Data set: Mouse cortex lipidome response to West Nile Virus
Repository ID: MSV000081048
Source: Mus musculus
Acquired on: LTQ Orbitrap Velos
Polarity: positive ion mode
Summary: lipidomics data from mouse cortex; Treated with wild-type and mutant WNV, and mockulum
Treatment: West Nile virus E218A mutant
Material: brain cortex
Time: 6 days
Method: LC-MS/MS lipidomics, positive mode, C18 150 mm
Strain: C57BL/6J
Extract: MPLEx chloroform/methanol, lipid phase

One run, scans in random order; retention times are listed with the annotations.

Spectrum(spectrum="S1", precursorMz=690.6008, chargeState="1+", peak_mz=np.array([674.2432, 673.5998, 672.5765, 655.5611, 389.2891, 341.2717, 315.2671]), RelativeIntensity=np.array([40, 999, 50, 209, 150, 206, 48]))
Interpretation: Ion formula C43H80NO5+; adduct and structure open. Likely class: Glycerolipids. Observed at 3800 s.
Annotated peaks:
315.2671 C22H35O+
341.2717 C23H35NO+•
673.5998 C43H79NO4+•

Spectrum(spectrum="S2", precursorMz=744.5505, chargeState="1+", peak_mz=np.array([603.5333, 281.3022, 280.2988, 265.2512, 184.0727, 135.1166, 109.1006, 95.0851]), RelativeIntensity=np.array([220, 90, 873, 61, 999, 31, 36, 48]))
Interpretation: Ion formula C41H79NO8P+; adduct and structure open. Likely class: Glycerophospholipids. Observed at 3353 s.
Annotated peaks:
95.0851 C7H11+
184.0727 C5H15NO4P+
265.2512 C18H33O+
280.2988 C19H38N+
603.5333 C39H71O4+

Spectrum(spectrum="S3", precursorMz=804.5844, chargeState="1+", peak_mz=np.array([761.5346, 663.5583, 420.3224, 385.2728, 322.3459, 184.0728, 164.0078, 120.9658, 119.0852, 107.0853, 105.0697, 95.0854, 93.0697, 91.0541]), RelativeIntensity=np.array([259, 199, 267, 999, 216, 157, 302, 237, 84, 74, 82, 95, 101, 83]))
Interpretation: Ion formula C47H83NO7P+; adduct and structure open. Likely class: Glycerophospholipids. Observed at 3589 s.
Annotated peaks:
91.0541 C7H7+
93.0697 C7H9+
95.0854 C7H11+
105.0697 C8H9+
107.0853 C8H11+
119.0852 C9H11+
184.0728 C5H15NO4P+
322.3459 C22H44N+
385.2728 C25H37O3+
420.3224 C22H47NO4P+
663.5583 C44H73NO3+•
761.5346 C44H76NO7P+•

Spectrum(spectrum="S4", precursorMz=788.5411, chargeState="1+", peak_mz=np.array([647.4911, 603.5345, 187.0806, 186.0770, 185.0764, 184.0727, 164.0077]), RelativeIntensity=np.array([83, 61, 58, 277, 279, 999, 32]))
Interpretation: [M+H]+ of PS 36:2, C42H78NO10P. Observed at 3156 s.
Annotated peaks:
184.0727 C5H15NO4P+
603.5345 C39H71O4+

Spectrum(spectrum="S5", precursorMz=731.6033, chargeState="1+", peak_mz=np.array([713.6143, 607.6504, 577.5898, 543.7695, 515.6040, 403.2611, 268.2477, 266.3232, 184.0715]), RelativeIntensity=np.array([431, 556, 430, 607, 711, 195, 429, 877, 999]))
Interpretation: Fragments are those of a sphingomyelin. Mass fits SM 36:1;O2, C41H83N2O6P, as [M+H]+. Sum composition; the individual chains are not resolved. Observed at 3234 s.
Annotated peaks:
403.2611 C21H40O5P+
577.5898 C39H77O2+
607.6504 C40H83N2O+

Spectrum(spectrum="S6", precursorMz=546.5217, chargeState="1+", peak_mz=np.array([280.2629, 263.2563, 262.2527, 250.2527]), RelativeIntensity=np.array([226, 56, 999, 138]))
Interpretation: Ion formula C36H68NO2+; adduct and structure open. Likely class: Fatty Acyls. Observed at 3375 s.
Annotated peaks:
250.2527 C17H32N+
262.2527 C18H32N+
280.2629 C18H34NO+

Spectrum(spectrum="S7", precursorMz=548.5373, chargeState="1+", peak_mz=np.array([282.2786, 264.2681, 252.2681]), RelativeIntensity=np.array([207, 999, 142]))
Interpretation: C36H70NO2+; most likely C36H71NO3 as [M+H-H2O]+. No structure assigned. Likely class: Sphingolipids. Observed at 3507 s.
Annotated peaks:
252.2681 C17H34N+
264.2681 C18H34N+
282.2786 C18H36NO+

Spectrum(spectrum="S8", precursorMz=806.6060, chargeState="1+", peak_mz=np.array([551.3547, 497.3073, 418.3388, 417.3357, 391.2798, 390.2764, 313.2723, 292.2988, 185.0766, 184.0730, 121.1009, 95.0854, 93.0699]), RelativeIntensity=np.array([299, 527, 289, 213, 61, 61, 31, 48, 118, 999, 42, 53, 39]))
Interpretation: Formula only (level 4): ion C47H85NO7P+; adduct uncertain. Observed at 3558 s.
Annotated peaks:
95.0854 C7H11+
121.1009 C9H13+
184.0730 C5H15NO4P+
292.2988 C20H38N+
390.2764 C20H41NO4P+
417.3357 C27H45O3+

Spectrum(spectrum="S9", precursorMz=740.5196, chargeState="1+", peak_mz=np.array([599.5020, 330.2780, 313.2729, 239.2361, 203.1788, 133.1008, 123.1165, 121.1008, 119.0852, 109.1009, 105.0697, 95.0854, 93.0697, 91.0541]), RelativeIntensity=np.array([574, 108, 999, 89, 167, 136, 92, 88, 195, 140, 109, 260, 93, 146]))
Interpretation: [M+H]+ of PE 36:4, C41H74NO8P. Observed at 3224 s.
Annotated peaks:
91.0541 C7H7+
93.0697 C7H9+
95.0854 C7H11+
105.0697 C8H9+
109.1009 C8H13+
119.0852 C9H11+
121.1008 C9H13+
123.1165 C9H15+
133.1008 C10H13+
203.1788 C15H23+
239.2361 C16H31O+
313.2729 C19H37O3+
330.2780 C22H36NO+
599.5020 C39H67O4+

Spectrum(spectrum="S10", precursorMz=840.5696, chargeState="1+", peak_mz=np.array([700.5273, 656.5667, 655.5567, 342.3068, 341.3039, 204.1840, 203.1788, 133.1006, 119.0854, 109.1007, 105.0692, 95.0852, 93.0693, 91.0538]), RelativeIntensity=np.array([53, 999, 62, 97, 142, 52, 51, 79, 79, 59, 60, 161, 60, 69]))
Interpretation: Ion formula C46H83NO10P+; adduct and structure open. Likely class: Glycerophospholipids. Observed at 3206 s.
Annotated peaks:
91.0538 C7H7+
93.0693 C7H9+
95.0852 C7H11+
105.0692 C8H9+
109.1007 C8H13+
119.0854 C9H11+
133.1006 C10H13+
203.1788 C15H23+
341.3039 C21H41O3+
700.5273 C39H75NO7P+

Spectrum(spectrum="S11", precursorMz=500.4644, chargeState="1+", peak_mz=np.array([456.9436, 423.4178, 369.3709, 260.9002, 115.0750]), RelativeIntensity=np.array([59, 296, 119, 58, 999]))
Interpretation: Ion formula C30H62NO4+; adduct and structure open. Observed at 3632 s.
Annotated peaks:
115.0750 C6H11O2+
369.3709 C24H49O2+
423.4178 C28H55O2+ loss of C2H7NO2

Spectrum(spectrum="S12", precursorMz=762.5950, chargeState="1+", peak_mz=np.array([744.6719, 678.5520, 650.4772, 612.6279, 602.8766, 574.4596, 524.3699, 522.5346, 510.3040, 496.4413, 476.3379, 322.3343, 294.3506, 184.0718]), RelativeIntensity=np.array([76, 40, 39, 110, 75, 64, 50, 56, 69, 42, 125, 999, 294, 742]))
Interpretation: [M+H]+ of PC 34:0, C42H84NO8P (rule-based lipid annotation). Sum composition; the individual chains are not resolved. Observed at 3634 s.
Annotated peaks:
184.0718 C9H12O4+•
524.3699 C26H55NO7P+
574.4596 C32H65NO5P+
612.6279 C39H82NO3+
